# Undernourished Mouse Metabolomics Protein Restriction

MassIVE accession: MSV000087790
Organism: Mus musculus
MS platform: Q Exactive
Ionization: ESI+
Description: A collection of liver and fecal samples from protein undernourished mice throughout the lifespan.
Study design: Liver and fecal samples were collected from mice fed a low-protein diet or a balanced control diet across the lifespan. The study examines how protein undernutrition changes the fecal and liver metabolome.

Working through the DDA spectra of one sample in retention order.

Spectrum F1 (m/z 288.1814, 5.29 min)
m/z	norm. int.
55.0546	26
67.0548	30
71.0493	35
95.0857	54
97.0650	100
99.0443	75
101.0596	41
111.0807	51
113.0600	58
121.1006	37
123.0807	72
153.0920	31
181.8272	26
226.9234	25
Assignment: Ion formula C14H26NO5+; adduct and structure open. Estimated probability 0.97.
Assigned peaks: 153.0920 C9H13O2+; 123.0807 C8H11O+; 121.1006 C9H13+; 113.0600 C6H9O2+; 111.0807 C7H11O+; 101.0596 C5H9O2+; 99.0443 C5H7O2+; 97.0650 C6H9O+; 95.0857 C7H11+; 71.0493 C4H7O+; 67.0548 C5H7+; 55.0546 C4H7+

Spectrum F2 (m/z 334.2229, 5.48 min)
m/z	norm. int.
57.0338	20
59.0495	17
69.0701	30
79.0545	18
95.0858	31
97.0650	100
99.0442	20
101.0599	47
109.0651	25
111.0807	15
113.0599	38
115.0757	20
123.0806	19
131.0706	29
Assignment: Ion C16H32NO6+, likely [M+NH4]+ of C16H28O6; structure open. Estimated probability 0.95.
Assigned peaks: 131.0706 C6H11O3+; 123.0806 C8H11O+; 115.0757 C6H11O2+; 113.0599 C6H9O2+; 111.0807 C7H11O+; 109.0651 C7H9O+; 101.0599 C5H9O2+; 99.0442 C5H7O2+; 97.0650 C6H9O+; 95.0858 C7H11+; 79.0545 C6H7+; 69.0701 C5H9+; 59.0495 C3H7O+; 57.0338 C3H5O+

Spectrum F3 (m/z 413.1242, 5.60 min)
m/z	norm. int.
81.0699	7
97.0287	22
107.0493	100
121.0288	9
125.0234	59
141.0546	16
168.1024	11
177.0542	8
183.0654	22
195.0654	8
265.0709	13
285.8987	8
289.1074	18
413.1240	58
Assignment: Ion C22H21O8+, likely [M+H]+ of C22H20O8; structure open. Estimated probability 0.90.
Assigned peaks: 413.1240 C22H21O8+ precursor; 289.1074 C16H17O5+; 265.0709 C13H13O6+; 195.0654 C10H11O4+; 183.0654 C9H11O4+; 177.0542 C10H9O3+; 141.0546 C7H9O3+; 125.0234 C6H5O3+; 121.0288 C7H5O2+; 107.0493 C7H7O+; 97.0287 C5H5O2+; 81.0699 C6H9+

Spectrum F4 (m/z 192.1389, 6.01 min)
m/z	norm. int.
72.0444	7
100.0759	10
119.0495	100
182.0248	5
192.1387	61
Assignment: C12H17NO, seen as [M+H]+; assigned to DEET, CCN(CC)C(=O)c1cccc(C)c1. Class: Benzene and substituted derivatives. Estimated probability 0.93.
Assigned peaks: 192.1387 C12H18NO+ precursor; 119.0495 C8H7O+ (*C(=O)c1cccc(C)c1); 100.0759 C5H10NO+ (*C(=O)N(CC)CC); 72.0444 C3H6NO+
Structure candidates for C12H17NO [M+H]+, most likely first: DEET, CCN(CC)C(=O)c1cccc(C)c1, p=93%; other, p=7%

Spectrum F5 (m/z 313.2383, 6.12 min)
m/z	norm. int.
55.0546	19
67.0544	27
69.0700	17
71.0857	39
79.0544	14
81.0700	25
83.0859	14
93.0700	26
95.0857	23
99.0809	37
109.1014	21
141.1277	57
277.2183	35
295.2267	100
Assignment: Level 3: related to the [M+H-H2O]+ ion of 8-hydroxy-8-(3-octyloxiran-2-yl)octanoic acid, CCCCCCCCC1OC1C(O)CCCCCCC(=O)O, with +O (+15.9949 Da). That gives C18H33O4+. The scaffold is a hypothesis.
Assigned peaks: 295.2267 C18H31O3+ (H2O lost); 277.2183 C18H29O2+ (2 H2O lost); 141.1277 C9H17O+; 109.1014 C8H13+; 99.0809 C6H11O+; 95.0857 C7H11+; 93.0700 C7H9+; 83.0859 C6H11+; 81.0700 C6H9+; 79.0544 C6H7+; 71.0857 C5H11+; 69.0700 C5H9+; 67.0544 C5H7+; 55.0546 C4H7+

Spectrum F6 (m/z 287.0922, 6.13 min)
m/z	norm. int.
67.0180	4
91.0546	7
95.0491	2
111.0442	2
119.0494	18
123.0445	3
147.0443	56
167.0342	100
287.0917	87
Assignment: Best ion formula, uncertain: C16H15O5+. Possibly formed in the source. Estimated probability 0.69.
Assigned peaks: 287.0917 C16H15O5+ precursor; 167.0342 C8H7O4+; 147.0443 C9H7O2+; 119.0494 C8H7O+; 91.0546 C7H7+

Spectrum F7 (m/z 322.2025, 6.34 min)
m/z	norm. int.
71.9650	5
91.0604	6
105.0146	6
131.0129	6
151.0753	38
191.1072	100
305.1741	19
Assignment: Ion formula C18H28NO4+; adduct and structure open. Estimated probability 1.00.
Assigned peaks: 305.1741 C18H25O4+ (NH3 lost); 191.1072 C12H15O2+; 151.0753 C9H11O2+

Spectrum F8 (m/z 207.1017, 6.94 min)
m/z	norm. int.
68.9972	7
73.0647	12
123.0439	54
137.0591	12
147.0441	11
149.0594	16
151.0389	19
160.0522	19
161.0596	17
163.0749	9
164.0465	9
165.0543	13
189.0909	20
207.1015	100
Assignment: Ion formula C12H15O3+; adduct and structure open. Estimated probability 0.92.
Assigned peaks: 207.1015 C12H15O3+ precursor; 189.0909 C12H13O2+ (H2O lost); 165.0543 C9H9O3+ (C3H6 lost); 163.0749 C10H11O2+ (C2H4O lost); 161.0596 C10H9O2+ (C2H6O lost); 151.0389 C8H7O3+ (C4H8 lost); 149.0594 C9H9O2+ (C3H6O lost); 147.0441 C9H7O2+ (C3H8O lost); 137.0591 C8H9O2+ (C4H6O lost); 123.0439 C7H7O2+ (C5H8O lost); 73.0647 C4H9O+; 68.9972 C3HO2+

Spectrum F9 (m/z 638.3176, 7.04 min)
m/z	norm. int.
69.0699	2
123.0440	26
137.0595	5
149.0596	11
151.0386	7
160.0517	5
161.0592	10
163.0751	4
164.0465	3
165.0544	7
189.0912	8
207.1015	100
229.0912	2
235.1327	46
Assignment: Ion C32H48NO12+, likely [M+NH4]+ of C32H44O12; structure open. Estimated probability 0.94.
Assigned peaks: 235.1327 C14H19O3+; 207.1015 C12H15O3+; 189.0912 C12H13O2+; 165.0544 C9H9O3+; 161.0592 C10H9O2+; 151.0386 C8H7O3+; 149.0596 C9H9O2+; 137.0595 C8H9O2+; 123.0440 C7H7O2+

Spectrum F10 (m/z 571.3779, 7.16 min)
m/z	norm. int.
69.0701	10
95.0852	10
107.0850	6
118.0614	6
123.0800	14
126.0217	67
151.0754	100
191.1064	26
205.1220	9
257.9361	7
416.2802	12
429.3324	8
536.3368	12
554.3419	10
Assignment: Ion C30H55N2O6S+, likely [M+NH4]+ of C30H51NO6S; structure open. Class: Prenol lipids. Estimated probability 0.98.
Assigned peaks: 536.3368 C30H50NO5S+ (H2O + NH3 lost); 416.2802 C22H42NO4S+; 205.1220 C13H17O2+; 191.1064 C12H15O2+; 151.0754 C9H11O2+; 126.0217 C2H8NO3S+; 123.0800 C8H11O+; 107.0850 C8H11+; 95.0852 C7H11+; 69.0701 C5H9+
Structure candidates for C30H51NO6S [M+NH4]+, most likely first: Cc1c(O)cc2c(c1C)OC(C)(CCCC(C)CCCC(C)CCCC(C)C(=O)NCCS(=O)(=O)O)CC2 (in silico), p=20%; other, p=80%

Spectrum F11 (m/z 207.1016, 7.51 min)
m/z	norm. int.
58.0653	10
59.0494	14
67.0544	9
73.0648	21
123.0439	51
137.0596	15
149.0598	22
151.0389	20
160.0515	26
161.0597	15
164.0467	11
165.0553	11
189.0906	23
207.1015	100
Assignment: Ion formula C12H15O3+; adduct and structure open. Estimated probability 1.00.
Assigned peaks: 207.1015 C12H15O3+ precursor; 189.0906 C12H13O2+ (H2O lost); 165.0553 C9H9O3+ (C3H6 lost); 161.0597 C10H9O2+ (C2H6O lost); 151.0389 C8H7O3+ (C4H8 lost); 149.0598 C9H9O2+ (C3H6O lost); 137.0596 C8H9O2+ (C4H6O lost); 123.0439 C7H7O2+ (C5H8O lost); 73.0648 C4H9O+; 67.0544 C5H7+; 59.0494 C3H7O+

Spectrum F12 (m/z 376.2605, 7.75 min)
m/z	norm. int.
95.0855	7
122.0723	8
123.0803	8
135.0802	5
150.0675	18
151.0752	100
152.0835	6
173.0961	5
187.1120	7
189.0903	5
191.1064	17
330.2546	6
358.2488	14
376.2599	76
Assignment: Ion C21H34N3O3+, likely [M+H]+ of C21H33N3O3; structure open. Estimated probability 0.71.
Assigned peaks: 376.2599 C21H34N3O3+ precursor; 358.2488 C21H32N3O2+ (H2O lost); 330.2546 C20H32N3O+ (CH2O2 lost); 191.1064 C12H15O2+; 189.0903 C12H13O2+; 187.1120 C13H15O+; 173.0961 C12H13O+; 151.0752 C9H11O2+; 135.0802 C9H11O+; 123.0803 C8H11O+; 122.0723 C6H8N3+; 95.0855 C7H11+

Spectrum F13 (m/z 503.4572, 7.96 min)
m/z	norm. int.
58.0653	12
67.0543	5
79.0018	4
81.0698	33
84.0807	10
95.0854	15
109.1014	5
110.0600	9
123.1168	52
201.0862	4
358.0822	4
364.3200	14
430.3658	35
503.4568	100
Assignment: Ion formula C32H59N2O2+; adduct and structure open. Estimated probability 0.99.
Assigned peaks: 503.4568 C32H59N2O2+ precursor; 430.3658 C28H48NO2+ (C4H11N lost); 364.3200 C23H42NO2+; 123.1168 C9H15+; 110.0600 C6H8NO+; 109.1014 C8H13+; 95.0854 C7H11+; 84.0807 C5H10N+; 81.0698 C6H9+; 67.0543 C5H7+; 58.0653 C3H8N+

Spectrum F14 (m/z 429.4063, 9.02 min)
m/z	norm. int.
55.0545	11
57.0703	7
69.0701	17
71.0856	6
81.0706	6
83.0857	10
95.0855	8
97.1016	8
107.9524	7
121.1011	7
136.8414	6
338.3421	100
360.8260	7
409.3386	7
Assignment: Ion formula C25H53N2O3+; adduct and structure open. Estimated probability 0.97.
Assigned peaks: 338.3421 C22H44NO+ (C3H9NO2 lost); 121.1011 C9H13+; 97.1016 C7H13+; 95.0855 C7H11+; 83.0857 C6H11+; 81.0706 C6H9+; 71.0856 C5H11+; 69.0701 C5H9+; 57.0703 C4H9+; 55.0545 C4H7+

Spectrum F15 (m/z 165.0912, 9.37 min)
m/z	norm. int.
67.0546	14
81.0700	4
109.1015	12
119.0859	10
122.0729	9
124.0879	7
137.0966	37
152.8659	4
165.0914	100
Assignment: Ion formula C10H13O2+; adduct and structure open. Estimated probability 1.00.
Assigned peaks: 165.0914 C10H13O2+ precursor; 137.0966 C9H13O+ (CO lost); 119.0859 C9H11+ (CH2O2 lost); 109.1015 C8H13+ (C2O2 lost); 81.0700 C6H9+ (C4H4O2 lost); 67.0546 C5H7+ (C5H6O2 lost)
